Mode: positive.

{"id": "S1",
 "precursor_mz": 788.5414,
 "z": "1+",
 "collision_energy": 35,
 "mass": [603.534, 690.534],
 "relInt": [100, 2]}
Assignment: The ion is C42H79NO10P+. Class: Glycerophospholipids. Confidence 0.98. tR 70.8 min.

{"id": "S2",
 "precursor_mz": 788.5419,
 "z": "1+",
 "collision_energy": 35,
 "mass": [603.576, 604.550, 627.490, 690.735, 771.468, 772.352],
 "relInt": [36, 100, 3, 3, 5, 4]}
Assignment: Ion C42H79NO10P+, likely [M+H]+ of C42H78NO10P; structure open. Confidence 0.95. tR 77.8 min.

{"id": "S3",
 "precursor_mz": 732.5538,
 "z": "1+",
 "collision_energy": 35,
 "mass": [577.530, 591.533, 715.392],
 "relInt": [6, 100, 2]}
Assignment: The ion is C40H79NO8P+. Confidence 0.91. tR 97.2 min.

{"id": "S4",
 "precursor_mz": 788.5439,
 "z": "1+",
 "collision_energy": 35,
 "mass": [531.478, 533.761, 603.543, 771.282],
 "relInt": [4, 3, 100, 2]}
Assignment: Ion C42H79NO10P+, likely [M+H]+ of C42H78NO10P; structure open. Confidence 1.00. tR 100.8 min.

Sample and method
Listed for the study as a whole: food metagenome, blank sample
Mass spectrometer: LTQ-FT (Thermo Fisher Scientific)
Sample metadata: food: Bread; organism: food metagenome
Project: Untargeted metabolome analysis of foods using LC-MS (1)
